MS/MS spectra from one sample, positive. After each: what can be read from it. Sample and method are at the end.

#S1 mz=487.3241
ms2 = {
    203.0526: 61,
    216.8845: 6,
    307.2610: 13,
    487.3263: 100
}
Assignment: Composition C24H48NaO8+; not identified further. Likely class: Fatty Acyls. (p = 0.95). RT 8.0 min.
Ranked candidates for C24H48O8 [M+Na]+: [(2R,3R,4R,5S)-1,2,3,4,5,6-hexahydroxyhexyl] octadecanoate, CCCCCCCCCCCCCCCCCC(=O)OC(O)C(O)C(O)C(O)C(O)CO (0.11) | none of these (0.89)

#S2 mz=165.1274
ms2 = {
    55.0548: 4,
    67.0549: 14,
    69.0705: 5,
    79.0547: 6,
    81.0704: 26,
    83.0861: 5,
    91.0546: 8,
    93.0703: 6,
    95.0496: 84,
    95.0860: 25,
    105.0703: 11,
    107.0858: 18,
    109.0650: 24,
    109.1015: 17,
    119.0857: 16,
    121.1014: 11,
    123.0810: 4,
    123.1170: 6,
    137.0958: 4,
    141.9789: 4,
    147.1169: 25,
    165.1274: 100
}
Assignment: Composition C11H17O+; not identified further. (p = 1.00). RT 8.0 min.

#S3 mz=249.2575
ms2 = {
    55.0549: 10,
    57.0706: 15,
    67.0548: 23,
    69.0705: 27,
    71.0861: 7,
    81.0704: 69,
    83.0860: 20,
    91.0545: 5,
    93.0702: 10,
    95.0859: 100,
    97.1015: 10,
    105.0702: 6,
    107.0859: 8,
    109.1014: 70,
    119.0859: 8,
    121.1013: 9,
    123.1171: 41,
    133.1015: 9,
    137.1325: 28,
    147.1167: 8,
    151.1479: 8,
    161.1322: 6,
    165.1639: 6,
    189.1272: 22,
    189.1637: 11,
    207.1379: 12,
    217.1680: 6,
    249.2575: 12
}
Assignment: Composition C18H33+; not identified further. (p = 1.00). RT 8.0 min.

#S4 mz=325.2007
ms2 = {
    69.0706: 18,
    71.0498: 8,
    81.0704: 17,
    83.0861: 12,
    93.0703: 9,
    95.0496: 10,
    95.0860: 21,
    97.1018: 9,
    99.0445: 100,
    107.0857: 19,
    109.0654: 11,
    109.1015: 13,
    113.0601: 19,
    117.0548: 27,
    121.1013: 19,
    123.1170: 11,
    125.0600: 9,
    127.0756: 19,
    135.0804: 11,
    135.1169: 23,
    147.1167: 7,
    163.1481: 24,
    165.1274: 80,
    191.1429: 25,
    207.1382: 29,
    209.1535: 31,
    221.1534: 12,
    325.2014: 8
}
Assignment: Main product ions: 209.1535 C13H21O2+, 165.1274 C11H17O+, 99.0445 C5H7O2+. Composition C18H29O5+; not identified further. (p = 1.00). RT 8.1 min.

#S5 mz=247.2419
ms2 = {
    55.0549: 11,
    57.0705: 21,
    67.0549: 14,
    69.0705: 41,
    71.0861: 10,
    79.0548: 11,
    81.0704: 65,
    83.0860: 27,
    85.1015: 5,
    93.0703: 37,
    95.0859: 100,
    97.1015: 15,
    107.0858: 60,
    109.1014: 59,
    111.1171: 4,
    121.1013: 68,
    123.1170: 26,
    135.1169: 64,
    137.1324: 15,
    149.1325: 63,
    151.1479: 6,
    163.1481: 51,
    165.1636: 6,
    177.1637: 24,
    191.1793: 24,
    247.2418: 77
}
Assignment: Composition C18H31+; not identified further. (p = 1.00). RT 8.1 min.

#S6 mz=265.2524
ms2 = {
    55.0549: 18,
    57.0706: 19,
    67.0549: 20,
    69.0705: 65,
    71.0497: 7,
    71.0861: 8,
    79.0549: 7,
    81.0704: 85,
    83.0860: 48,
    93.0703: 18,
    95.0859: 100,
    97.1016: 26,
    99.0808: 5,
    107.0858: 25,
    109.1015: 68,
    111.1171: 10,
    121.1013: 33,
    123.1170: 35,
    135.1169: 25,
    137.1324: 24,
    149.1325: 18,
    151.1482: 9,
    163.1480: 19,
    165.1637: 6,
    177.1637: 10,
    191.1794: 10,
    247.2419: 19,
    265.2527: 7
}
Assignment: Main product ions: 109.1015 C8H13+, 95.0859 C7H11+, 81.0704 C6H9+. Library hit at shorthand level: FA 18:1 | C18H34O2 | [M+H-H2O]+. The chain is known only by its carbons and double bonds. (fatty acid). RT 8.1 min.

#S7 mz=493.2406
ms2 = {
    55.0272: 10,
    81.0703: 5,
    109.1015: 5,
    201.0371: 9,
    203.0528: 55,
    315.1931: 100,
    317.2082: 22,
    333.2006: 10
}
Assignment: Not annotated. RT 8.1 min.

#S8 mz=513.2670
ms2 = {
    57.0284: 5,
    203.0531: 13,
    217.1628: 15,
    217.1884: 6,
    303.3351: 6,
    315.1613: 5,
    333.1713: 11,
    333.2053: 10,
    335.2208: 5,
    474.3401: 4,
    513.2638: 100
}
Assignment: Unassigned. RT 8.1 min.

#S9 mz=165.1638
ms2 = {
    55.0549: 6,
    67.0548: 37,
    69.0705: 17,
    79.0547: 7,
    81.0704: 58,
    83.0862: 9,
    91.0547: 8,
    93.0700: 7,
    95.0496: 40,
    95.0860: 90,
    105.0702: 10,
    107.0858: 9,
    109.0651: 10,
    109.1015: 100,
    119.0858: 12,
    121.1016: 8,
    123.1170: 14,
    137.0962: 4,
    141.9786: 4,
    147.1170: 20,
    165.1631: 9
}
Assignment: Main product ions: 109.1015 C8H13+, 95.0860 C7H11+, 81.0704 C6H9+. Composition C12H21+; not identified further. (p = 1.00). RT 8.1 min.

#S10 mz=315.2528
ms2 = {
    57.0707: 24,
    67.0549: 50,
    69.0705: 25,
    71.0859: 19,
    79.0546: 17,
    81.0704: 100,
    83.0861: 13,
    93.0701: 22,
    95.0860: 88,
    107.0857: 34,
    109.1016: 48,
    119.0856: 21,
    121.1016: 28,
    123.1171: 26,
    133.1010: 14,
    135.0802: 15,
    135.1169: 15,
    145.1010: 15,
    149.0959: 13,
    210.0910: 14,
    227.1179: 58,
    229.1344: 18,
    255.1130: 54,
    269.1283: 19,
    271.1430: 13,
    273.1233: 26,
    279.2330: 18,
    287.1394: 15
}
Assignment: Composition C18H35O4+; not identified further. (p = 1.00). RT 8.2 min.

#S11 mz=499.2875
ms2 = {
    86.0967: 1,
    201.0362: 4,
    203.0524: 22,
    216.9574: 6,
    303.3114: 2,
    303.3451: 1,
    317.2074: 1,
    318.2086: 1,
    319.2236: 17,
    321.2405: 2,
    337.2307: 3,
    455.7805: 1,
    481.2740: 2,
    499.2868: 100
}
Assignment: No annotation. RT 8.3 min.

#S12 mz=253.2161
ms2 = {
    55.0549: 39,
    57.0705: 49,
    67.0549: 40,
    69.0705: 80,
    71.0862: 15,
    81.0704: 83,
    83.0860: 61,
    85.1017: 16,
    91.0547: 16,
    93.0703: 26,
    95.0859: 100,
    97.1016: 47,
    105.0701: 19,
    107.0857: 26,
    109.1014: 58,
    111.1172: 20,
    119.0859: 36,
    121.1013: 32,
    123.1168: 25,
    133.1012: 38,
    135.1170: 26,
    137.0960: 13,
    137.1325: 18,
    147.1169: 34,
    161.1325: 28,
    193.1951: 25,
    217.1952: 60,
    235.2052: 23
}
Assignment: Composition C16H29O2+; not identified further. Likely class: Fatty Acyls. (p = 1.00). RT 8.3 min.

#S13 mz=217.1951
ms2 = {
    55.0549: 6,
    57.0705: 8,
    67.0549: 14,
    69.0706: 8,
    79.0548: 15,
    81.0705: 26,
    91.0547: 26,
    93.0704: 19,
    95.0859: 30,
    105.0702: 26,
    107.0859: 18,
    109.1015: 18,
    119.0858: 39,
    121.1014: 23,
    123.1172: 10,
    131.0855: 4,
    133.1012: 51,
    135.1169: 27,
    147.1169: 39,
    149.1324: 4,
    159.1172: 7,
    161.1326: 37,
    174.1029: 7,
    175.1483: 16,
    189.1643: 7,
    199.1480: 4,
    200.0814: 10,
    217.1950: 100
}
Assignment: Peaks explained: 161.1326 C12H17+, 147.1169 C11H15+, 135.1169 C10H15+, 133.1012 C10H13+, 119.0858 C9H11+, 95.0859 C7H11+. Composition C16H25+; not identified further. (p = 1.00) Co-elutes with S12, which gives this ion as a fragment: possibly formed in the source. RT 8.3 min.

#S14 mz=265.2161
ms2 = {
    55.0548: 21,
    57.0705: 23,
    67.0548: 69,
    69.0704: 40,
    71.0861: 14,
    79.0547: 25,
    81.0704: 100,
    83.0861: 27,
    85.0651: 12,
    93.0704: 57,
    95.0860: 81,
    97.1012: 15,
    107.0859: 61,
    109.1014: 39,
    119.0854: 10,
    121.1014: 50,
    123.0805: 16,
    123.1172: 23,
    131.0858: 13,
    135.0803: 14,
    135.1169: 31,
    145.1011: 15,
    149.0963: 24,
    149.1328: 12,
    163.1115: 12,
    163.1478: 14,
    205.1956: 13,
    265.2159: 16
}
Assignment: Composition C17H29O2+; not identified further. Likely class: Fatty Acyls. (p = 1.00). RT 8.3 min.

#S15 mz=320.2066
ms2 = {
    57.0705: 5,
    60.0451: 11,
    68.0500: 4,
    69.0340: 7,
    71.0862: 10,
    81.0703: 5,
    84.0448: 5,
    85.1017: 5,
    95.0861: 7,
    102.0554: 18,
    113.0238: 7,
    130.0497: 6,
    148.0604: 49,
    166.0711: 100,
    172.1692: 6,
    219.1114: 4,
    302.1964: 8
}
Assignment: Peaks explained: 166.0711 C5H12NO5+, 148.0604 C5H10NO4+, 102.0554 C4H8NO2+. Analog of Glu-C10:0 (CCCCCCCCCC(=O)NC(CCC(=O)O)C(=O)O); mass difference +18.0106, +H2O. Ion formula C15H30NO6+. Probably water added: a hydrated form, or a less dehydrated ion of the same compound; the site is not known. The link is tentative. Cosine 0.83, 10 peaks. RT 8.3 min.

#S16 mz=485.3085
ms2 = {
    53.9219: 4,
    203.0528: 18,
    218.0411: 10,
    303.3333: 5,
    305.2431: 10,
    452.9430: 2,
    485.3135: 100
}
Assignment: No confident match or formula. RT 8.4 min.

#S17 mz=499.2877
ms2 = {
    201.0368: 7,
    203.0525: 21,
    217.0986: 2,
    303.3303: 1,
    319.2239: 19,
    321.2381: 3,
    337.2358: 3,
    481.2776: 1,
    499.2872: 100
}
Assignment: Fragments: 481.2776 C24H42NaO8+, 337.2358 C18H34NaO4+, 203.0525 C6H12NaO6+, 201.0368 C6H10NaO6+. Likely formula C24H44O9 ([M+Na]+, ion C24H44NaO9+). Likely class: Fatty Acyls. (p = 0.97). RT 8.4 min.

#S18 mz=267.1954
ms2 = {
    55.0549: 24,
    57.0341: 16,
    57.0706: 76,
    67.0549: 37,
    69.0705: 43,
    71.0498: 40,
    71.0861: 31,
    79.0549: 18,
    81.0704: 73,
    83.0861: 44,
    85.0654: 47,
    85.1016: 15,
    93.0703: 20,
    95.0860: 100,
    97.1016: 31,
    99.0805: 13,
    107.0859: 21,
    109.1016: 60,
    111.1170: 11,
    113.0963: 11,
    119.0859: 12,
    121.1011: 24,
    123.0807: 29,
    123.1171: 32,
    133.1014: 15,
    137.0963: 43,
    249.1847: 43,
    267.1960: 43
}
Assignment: Main product ions: 109.1016 C8H13+, 95.0860 C7H11+, 85.0654 C5H9O+, 83.0861 C6H11+, 81.0704 C6H9+, 57.0706 C4H9+. Composition C16H27O3+; not identified further. (p = 0.99). RT 8.4 min.

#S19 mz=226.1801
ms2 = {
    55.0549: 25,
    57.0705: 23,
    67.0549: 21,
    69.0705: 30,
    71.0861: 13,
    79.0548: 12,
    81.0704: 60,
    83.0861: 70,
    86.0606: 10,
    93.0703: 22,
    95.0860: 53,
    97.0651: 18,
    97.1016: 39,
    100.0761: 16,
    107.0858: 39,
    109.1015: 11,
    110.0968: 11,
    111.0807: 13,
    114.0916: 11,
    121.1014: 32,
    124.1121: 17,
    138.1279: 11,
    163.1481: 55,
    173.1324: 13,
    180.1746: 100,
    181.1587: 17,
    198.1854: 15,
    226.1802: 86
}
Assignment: Fragments: 180.1746 C12H22N+, 163.1481 C12H19+, 107.0858 C8H11+, 95.0860 C7H11+, 83.0861 C6H11+, 81.0704 C6H9+. Composition C13H24NO2+; not identified further. (p = 1.00). RT 8.5 min.
Ranked candidates: 13-amino-13-oxotridecanoic acid, NC(=O)CCCCCCCCCCCC(=O)O as [M+H-H2O]+ (in silico) (0.09) | azacyclotetradecane-2,14-dione, O=C1CCCCCCCCCCCC(=O)N1 as [M+H]+ (0.03) | 12-(methylamino)-12-oxododecanoic acid, CNC(=O)CCCCCCCCCCC(=O)O as [M+H-H2O]+ (0.03) | none of these (0.85)

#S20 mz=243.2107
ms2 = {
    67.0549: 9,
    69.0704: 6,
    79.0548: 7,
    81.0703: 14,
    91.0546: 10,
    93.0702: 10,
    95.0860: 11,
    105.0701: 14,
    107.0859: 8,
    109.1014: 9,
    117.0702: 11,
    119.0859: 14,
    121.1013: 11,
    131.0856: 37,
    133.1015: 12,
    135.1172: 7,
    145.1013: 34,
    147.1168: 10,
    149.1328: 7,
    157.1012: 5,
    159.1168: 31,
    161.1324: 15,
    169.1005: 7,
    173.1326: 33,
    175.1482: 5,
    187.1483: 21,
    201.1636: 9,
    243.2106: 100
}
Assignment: Composition C18H27+; not identified further. (p = 1.00). RT 8.5 min.

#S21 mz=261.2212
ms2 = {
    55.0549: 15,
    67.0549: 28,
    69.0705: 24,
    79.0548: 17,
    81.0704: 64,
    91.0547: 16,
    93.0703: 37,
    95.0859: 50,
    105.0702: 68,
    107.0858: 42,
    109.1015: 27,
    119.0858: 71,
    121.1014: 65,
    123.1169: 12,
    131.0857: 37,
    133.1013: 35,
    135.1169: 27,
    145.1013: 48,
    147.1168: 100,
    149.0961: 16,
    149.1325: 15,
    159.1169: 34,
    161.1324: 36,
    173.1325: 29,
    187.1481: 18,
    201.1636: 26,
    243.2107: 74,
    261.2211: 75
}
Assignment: Composition C18H29O+; not identified further. (p = 1.00). RT 8.5 min.

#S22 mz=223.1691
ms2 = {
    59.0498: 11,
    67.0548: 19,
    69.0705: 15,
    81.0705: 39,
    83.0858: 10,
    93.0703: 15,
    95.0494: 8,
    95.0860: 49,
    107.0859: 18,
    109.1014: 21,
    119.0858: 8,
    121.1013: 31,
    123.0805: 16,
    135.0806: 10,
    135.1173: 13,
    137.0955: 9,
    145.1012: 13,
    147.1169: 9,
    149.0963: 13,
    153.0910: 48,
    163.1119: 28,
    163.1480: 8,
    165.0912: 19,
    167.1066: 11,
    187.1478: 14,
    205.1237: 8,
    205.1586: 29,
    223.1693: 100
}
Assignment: Peaks explained: 153.0910 C9H13O2+, 95.0860 C7H11+. Composition C14H23O2+; not identified further. (p = 1.00). RT 8.5 min.

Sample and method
Organism: Chlorogloeopsis fritschii PCC 6912
Acquired on: Q Exactive HF
Study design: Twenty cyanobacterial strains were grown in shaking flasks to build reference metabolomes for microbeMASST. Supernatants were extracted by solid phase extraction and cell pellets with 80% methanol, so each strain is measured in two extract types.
Extract: solid phase extraction
Setting: shaking flask culture
Material: culture supernatant
Project: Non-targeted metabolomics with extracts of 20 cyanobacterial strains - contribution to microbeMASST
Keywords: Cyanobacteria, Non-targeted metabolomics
